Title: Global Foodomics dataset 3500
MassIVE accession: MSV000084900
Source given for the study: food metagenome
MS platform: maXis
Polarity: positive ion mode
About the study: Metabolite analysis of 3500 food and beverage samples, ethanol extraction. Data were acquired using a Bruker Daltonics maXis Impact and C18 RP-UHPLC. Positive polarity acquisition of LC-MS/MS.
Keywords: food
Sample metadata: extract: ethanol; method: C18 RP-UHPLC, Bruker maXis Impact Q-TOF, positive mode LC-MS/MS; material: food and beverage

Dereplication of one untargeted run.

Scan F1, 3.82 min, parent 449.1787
123.0386 (2), 191.0342 (7, C10H7O4+), 287.0547 (16), 287.1254 (100, C15H20NaO4+ (loss of C6H10O5)), 288.0572 (4), 288.1285 (15), 449.1804 (23, precursor)
Call: C21H30NaO9+; most likely C21H30O9 as [M+Na]+. No structure assigned.

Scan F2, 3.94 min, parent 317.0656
149.0587 (4, C9H9O2+ (loss of C7H4O5)), 153.0163 (14), 165.0183 (3, C8H5O4+ (loss of C8H8O3)), 228.0385 (3), 229.0497 (11, C13H9O4+ (loss of C3H4O3)), 245.0441 (5, C13H9O5+ (loss of C3H4O2)), 246.0564 (4), 257.0473 (8), 273.0375 (5), 274.0504 (10), 285.0383 (14, C15H9O6+ (loss of CH4O)), 302.0432 (46, C15H10O7+•), 303.0456 (12), 317.0649 (100, precursor)
Call: The ion is C16H13O7+. Possibly formed in the source.

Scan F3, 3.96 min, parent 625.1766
85.0288 (2, C4H5O2+), 129.0546 (2, C6H9O3+), 317.0658 (100, C16H13O7+), 318.0691 (18), 319.0714 (3), 477.9889 (1), 540.0063 (3), 558.0168 (1), 622.0295 (25), 623.0326 (5)
Call: isorhamnetin-3-O-rutinoside, C28H32O16, [M+H]+, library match (level 2). SMILES COc1cc(-c2oc3cc(O)cc(O)c3c(=O)c2OC2OC(COC3OC(C)C(O)C(O)C3O)C(O)C(O)C2O)ccc1O Alternative with the same formula: Isorhamnetin 3-O-neohesperidoside (COc1cc(-c2oc3cc(O)cc(O)c3c(=O)c2OC2OC(CO)C(O)C(O)C2OC2OC(C)C(O)C(O)C2O)ccc1O). Compound class: Phenylpropanoids and polyketides / Flavonoids.

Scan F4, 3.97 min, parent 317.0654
151.0382 (4, C8H7O3+ (loss of C8H6O4)), 153.0176 (17, C7H5O4+ (loss of C9H8O3)), 163.0376 (10), 228.0422 (5), 229.0484 (9, C13H9O4+ (loss of C3H4O3)), 245.0454 (5, C13H9O5+ (loss of C3H4O2)), 246.0564 (6), 257.0423 (6), 273.0370 (15), 274.0467 (18, C14H10O6+•), 285.0392 (13, C15H9O6+ (loss of CH4O)), 302.0428 (60, C15H10O7+•), 303.0470 (14), 317.0645 (100, precursor)
Call: The ion is C16H13O7+. Class: Flavonoids.

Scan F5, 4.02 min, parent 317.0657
153.0176 (20, C7H5O4+ (loss of C9H8O3)), 217.0477 (2), 228.0416 (5), 229.0485 (7, C13H9O4+ (loss of C3H4O3)), 245.0454 (5, C13H9O5+ (loss of C3H4O2)), 246.0533 (7, C13H10O5+•), 257.0451 (8, C14H9O5+ (loss of C2H4O2)), 273.0375 (7), 274.0464 (13, C14H10O6+•), 285.0389 (13, C15H9O6+ (loss of CH4O)), 286.0426 (3), 302.0423 (56, C15H10O7+•), 303.0442 (9), 317.0651 (100, precursor)
Call: The ion is C16H13O7+. Class: Flavonoids.

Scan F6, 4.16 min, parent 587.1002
161.0593 (5, C10H9O2+), 227.0538 (11), 271.0423 (32, C9H12NaO8+), 317.0656 (45, C16H13O7+), 318.0671 (8), 338.0395 (23, C16H11NaO7+•), 339.0459 (30, C16H12NaO7+), 391.0340 (16), 409.0450 (13), 501.1001 (10, C22H22NaO12+ (loss of C3H2O3)), 535.0733 (4, C23H19O15+ (loss of C2H5Na)), 543.1119 (23, C24H24NaO13+ (loss of CO2)), 544.1131 (7), 587.1011 (100, precursor)
Call: C25H24NaO15+; most likely C25H24O15 as [M+Na]+. No structure assigned. Class: Flavonoids.
Chance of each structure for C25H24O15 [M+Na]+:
Isorhamnetin 3-(6''-malonylglucoside), COc1cc(-c2oc3cc(O)cc(O)c3c(=O)c2OC2OC(COC(=O)CC(=O)O)C(O)C(O)C2O)ccc1O, p=0.24
COc1cc(O)c2c(=O)c(OC3OC(COC(=O)CC(=O)O)C(O)C(O)C3O)c(-c3ccc(O)c(O)c3)oc2c1 (in silico), p=0.12
other, p=0.64

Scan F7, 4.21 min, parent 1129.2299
109.0289 (1), 127.0384 (4, C6H7O3+), 145.0498 (4, C6H9O4+), 159.0290 (3), 231.0503 (3), 317.0655 (100, C16H13O7+), 318.0691 (17), 319.0705 (3), 565.1185 (12), 566.1201 (4)
Call: The ion is C50H49O30+. Class: Flavonoids.
Chance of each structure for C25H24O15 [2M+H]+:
Isorhamnetin 3-(6''-malonylglucoside), COc1cc(-c2oc3cc(O)cc(O)c3c(=O)c2OC2OC(COC(=O)CC(=O)O)C(O)C(O)C2O)ccc1O, p=0.30
COc1cc(O)c2c(=O)c(OC3OC(COC(=O)CC(=O)O)C(O)C(O)C3O)c(-c3ccc(O)c(O)c3)oc2c1 (in silico), p=0.07
other, p=0.63

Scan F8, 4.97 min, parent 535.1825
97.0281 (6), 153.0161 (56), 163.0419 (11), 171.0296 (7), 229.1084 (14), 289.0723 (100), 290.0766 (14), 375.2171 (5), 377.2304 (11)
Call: Unknown.

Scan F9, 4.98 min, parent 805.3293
204.0644 (19), 325.1172 (18, C18H17N2O4+), 357.1453 (21, C19H21N2O5+), 446.1711 (13, C25H24N3O5+), 458.1707 (33, C26H24N3O5+), 487.1715 (12, C24H27N2O9+), 490.1993 (17), 611.2496 (100), 612.2539 (43), 643.2767 (37, C35H39N4O8+ (loss of C6H10O5)), 644.2766 (14), 773.3036 (44, C40H45N4O12+ (loss of CH4O)), 774.3088 (17), 805.3326 (16, precursor)
Call: Tentative: Ep-PxB-5 (C41H48N4O13, [M+H]+), C=CC1=C(C)C(=Cc2[nH]c(C3c4[nH]c(Cc5[nH]c(C=O)c(C)c5CCOC5OC(CO)C(O)C(O)C5O)c(C)c4C(=O)C3C(=O)OC)c(CCC(=O)O)c2C)NC1=O, or a close isomer.

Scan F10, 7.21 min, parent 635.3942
147.0440 (100, C9H7O2+), 165.0549 (39, C9H9O3+), 175.1491 (17, C13H19+), 187.1493 (16), 189.1638 (24, C14H21+), 201.1644 (34, C15H21+), 203.1782 (23), 215.1817 (14), 233.1540 (15, C15H21O2+), 407.3320 (31, C29H43O+), 409.3130 (23), 435.3248 (72, C30H43O2+), 436.3287 (21), 453.3354 (23, C30H45O3+ (loss of C9H10O4))
Call: C39H55O7+; most likely C39H54O7 as [M+H]+. No structure assigned.

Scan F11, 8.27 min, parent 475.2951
251.0468 (82, C12H12O4P+), 252.0491 (18), 307.1096 (87, C16H20O4P+ (loss of C12H24)), 308.1125 (13), 363.1712 (100, C20H28O4P+ (loss of C8H16)), 364.1776 (25), 419.2326 (14, C24H36O4P+ (loss of C4H8)), 420.2342 (4)
Call: C28H44O4P+; most likely C28H43O4P as [M+H]+. No structure assigned. Class: Organic phosphoric acids and derivatives.
Chance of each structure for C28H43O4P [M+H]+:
bis(2,4-ditert-butylphenyl) hydrogen phosphate, CC(C)(C)c1ccc(OP(=O)(O)Oc2ccc(C(C)(C)C)cc2C(C)(C)C)c(C(C)(C)C)c1, p=0.30
bis(2,6-ditert-butylphenyl) hydrogen phosphate, CC(C)(C)c1cccc(C(C)(C)C)c1OP(=O)(O)Oc1c(C(C)(C)C)cccc1C(C)(C)C, p=0.07
CC(C)(C)CC(C)(C)c1ccc(OP(=O)(O)Oc2ccc(C(C)(C)CC(C)(C)C)cc2)cc1, p=0.04
bis(3,5-ditert-butylphenyl) hydrogen phosphate, CC(C)(C)c1cc(OP(=O)(O)Oc2cc(C(C)(C)C)cc(C(C)(C)C)c2)cc(C(C)(C)C)c1, p=0.03
other, p=0.56

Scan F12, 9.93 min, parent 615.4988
121.1011 (12, C9H13+), 123.1160 (11, C9H15+), 135.1163 (13, C10H15+), 147.1164 (16, C11H15+), 149.1325 (16, C11H17+), 161.1327 (11, C12H17+), 259.2032 (12), 261.2199 (24, C18H29O+), 335.2564 (40, C21H35O3+), 337.2737 (39, C21H37O3+), 523.4564 (9), 597.4886 (27, C39H65O4+ (loss of H2O)), 598.4861 (15), 615.4995 (100, precursor)
Call: Best ion formula, uncertain: C39H67O5+.

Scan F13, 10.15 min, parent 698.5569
203.0538 (4), 250.2536 (9, C17H32N+), 256.2641 (3), 262.2535 (100, C18H32N+), 263.2575 (21), 264.2552 (3), 280.2648 (12, C18H34NO+), 281.2644 (4), 488.4863 (3), 500.4824 (8, C34H62NO+ (loss of C6H14O7)), 518.4934 (20, C34H64NO2+ (loss of C6H12O6)), 519.5023 (7), 680.5449 (10, C40H74NO7+ (loss of H2O)), 681.5466 (4)
Call: C40H76NO8+; most likely C40H75NO8 as [M+H]+. No structure assigned. Class: Sphingolipids.

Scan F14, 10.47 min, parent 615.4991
95.0863 (10, C7H11+), 107.0844 (8), 121.1014 (10, C9H13+), 123.1158 (8, C9H15+), 159.1150 (8), 175.1496 (9), 261.2191 (12), 335.2576 (28, C21H35O3+), 336.2592 (9), 337.2753 (22, C21H37O3+), 338.2798 (15), 597.4877 (35, C39H65O4+ (loss of H2O)), 598.4929 (10), 615.4984 (100, precursor)
Call: Best ion formula, uncertain: C39H67O5+.

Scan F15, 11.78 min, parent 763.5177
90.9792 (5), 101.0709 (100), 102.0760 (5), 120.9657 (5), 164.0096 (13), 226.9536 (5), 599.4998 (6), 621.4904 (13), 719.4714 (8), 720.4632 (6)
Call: No annotation.

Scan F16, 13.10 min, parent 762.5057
120.9668 (37), 164.0084 (82, C2H8NNaO4P+), 216.9213 (22), 226.9486 (17), 263.2384 (12), 439.2235 (17), 599.5020 (43), 600.5046 (20), 601.5182 (9), 621.4830 (78, C39H66NaO4+ (loss of C2H8NO4P)), 622.4893 (43), 719.4623 (54, C39H69NaO8P+ (loss of C2H5N)), 720.4718 (32, C39H70NaO8P+•), 762.5056 (100, precursor)
Call: C41H74NNaO8P+; most likely C41H74NO8P as [M+Na]+. No structure assigned. Class: Glycerophospholipids.
